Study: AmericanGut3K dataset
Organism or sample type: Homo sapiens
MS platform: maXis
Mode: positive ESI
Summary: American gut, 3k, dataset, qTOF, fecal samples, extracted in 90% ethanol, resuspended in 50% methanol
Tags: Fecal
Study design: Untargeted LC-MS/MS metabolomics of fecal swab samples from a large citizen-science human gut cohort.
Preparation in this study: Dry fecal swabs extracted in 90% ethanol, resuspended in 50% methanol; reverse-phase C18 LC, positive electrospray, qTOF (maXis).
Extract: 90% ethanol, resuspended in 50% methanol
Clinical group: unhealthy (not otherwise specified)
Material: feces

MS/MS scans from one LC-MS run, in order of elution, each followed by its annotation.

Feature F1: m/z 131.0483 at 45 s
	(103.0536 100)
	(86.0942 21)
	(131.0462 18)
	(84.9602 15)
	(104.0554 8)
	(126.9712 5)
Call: The ion is C9H7O+.
Candidates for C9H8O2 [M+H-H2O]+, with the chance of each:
- Cinnamic acid, O=C(O)C=Cc1ccccc1 (30%)
- something else (70%)

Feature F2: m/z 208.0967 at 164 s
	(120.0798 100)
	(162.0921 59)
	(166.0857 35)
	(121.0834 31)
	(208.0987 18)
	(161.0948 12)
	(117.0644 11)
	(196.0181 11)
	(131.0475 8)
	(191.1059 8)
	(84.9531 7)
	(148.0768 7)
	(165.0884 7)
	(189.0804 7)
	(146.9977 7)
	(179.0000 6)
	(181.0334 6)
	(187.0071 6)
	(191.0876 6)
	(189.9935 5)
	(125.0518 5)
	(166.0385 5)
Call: Main product ions: 166.0857 C9H12NO2+, 120.0798 C8H10N+. C11H14NO3+; most likely C11H13NO3 as [M+H]+. No structure assigned. Likely class: Carboxylic acids and derivatives.
Candidates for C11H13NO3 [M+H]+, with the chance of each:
- N-acetylphenylalanine, CC(=O)NC(Cc1ccccc1)C(=O)O (43%)
- something else (57%)

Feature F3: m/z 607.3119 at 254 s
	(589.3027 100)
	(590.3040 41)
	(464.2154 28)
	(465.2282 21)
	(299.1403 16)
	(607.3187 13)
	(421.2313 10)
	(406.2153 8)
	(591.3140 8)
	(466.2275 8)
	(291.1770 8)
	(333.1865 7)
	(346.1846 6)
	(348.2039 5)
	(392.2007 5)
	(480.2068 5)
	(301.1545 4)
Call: Main product ions: 589.3027 C33H41N4O6+, 465.2282 C28H33O6+, 464.2154 C26H30N3O5+, 421.2313 C22H33N2O6+. C33H43N4O7+; most likely C33H42N4O7 as [M+H]+. No structure assigned. Likely class: Tetrapyrroles and derivatives.

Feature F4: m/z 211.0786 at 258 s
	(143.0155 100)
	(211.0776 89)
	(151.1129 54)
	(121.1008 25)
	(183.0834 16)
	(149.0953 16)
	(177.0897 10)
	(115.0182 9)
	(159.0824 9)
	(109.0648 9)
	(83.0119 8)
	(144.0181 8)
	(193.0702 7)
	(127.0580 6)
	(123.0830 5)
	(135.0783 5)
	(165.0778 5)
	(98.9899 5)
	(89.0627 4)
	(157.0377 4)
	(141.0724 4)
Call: Fragment formulas: 183.0834 C10H15OS+, 143.0155 C6H7O2S+, 121.1008 C9H13+. C11H15O2S+; most likely C11H14O2S as [M+H]+. No structure assigned.
Candidates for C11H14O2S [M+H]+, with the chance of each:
- Lopac-T-9567, C=CC(C)=CC1(C)SC(=O)C(C)=C1O (41%)
- CC=CC(C)=CC1(C)SC(=O)C=C1O (11%)
- CCC=CC=CC1(C)SC(=O)C=C1O (4%)
- C=CC(C)=CC1SC(=O)C(CC)=C1O (4%)
- something else (40%)

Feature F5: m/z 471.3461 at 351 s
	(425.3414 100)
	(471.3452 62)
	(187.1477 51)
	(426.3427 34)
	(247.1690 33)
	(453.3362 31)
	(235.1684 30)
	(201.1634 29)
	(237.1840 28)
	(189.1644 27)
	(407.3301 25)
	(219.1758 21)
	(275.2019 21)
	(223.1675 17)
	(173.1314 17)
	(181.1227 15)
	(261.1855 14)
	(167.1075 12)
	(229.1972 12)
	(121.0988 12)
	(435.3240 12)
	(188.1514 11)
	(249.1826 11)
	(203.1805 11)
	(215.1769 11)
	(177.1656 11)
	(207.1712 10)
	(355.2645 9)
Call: Fragments: 453.3362 C30H45O3+, 425.3414 C29H45O2+, 247.1690 C16H23O2+, 187.1477 C14H19+. The ion is C30H47O4+.
Candidates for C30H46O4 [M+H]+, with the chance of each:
- Gypsogenin, CC1(C)CCC2(C(=O)O)CCC3(C)C(=CCC4C5(C)CCC(O)C(C)(C=O)C5CCC43C)C2C1 (9%)
- C=C(C)C1CCC2(C)C(CC=C3C4C(C)C(C)CCC4(C(=O)O)CCC32C)C1(C)CCC(=O)O (4%)
- Koetjapic acid, C=C(C)C1CCC2(C)C(CC=C3C4CC(C)(C(=O)O)CCC4(C)CCC32C)C1(C)CCC(=O)O (3%)
- something else (84%)

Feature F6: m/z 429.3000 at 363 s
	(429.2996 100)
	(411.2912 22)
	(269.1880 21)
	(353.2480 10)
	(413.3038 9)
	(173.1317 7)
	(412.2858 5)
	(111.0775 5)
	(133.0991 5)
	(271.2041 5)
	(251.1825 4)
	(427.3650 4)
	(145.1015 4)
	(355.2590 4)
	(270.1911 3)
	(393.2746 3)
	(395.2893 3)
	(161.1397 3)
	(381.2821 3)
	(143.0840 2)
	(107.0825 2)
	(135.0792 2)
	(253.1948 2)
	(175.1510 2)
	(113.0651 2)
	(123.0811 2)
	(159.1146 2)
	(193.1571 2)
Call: Main product ions: 411.2912 C27H39O3+, 353.2480 C24H33O2+, 269.1880 C19H25O+, 173.1317 C13H17+. The ion is C27H41O4+.

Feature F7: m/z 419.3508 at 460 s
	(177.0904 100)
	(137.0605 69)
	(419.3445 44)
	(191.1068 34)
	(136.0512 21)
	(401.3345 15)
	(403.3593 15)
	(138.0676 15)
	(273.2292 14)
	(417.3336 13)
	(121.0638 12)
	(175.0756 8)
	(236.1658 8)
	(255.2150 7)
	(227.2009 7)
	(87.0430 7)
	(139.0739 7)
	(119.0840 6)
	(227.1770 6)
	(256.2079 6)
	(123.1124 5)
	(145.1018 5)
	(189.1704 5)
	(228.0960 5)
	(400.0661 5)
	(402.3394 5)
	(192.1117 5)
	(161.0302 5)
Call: Assigned ions: 227.2009 C14H27O2+, 191.1068 C12H15O2+, 177.0904 C11H13O2+, 175.0756 C11H11O2+, 121.0638 C8H9O+, 87.0430 C4H7O2+. C27H47O3+; most likely C27H46O3 as [M+H]+. No structure assigned.
Candidates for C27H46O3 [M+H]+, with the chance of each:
- Cc1cc(O)cc2c1OC(C)(CCCC(C)CCCC(C)CCCC(C)CO)CC2 (42%)
- something else (58%)

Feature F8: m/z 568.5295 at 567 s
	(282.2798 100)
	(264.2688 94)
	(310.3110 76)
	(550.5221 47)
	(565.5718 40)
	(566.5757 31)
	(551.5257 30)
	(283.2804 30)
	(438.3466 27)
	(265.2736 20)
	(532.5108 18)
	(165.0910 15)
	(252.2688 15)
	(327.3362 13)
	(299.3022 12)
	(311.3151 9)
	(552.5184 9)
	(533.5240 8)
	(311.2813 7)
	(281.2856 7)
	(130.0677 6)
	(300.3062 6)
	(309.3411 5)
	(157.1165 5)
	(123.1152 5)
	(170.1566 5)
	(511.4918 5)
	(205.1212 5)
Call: Fragment formulas: 532.5108 C35H66NO2+, 310.3110 C20H40NO+, 282.2798 C18H36NO+, 264.2688 C18H34N+. C35H70NO4+; most likely C35H69NO4 as [M+H]+. No structure assigned.
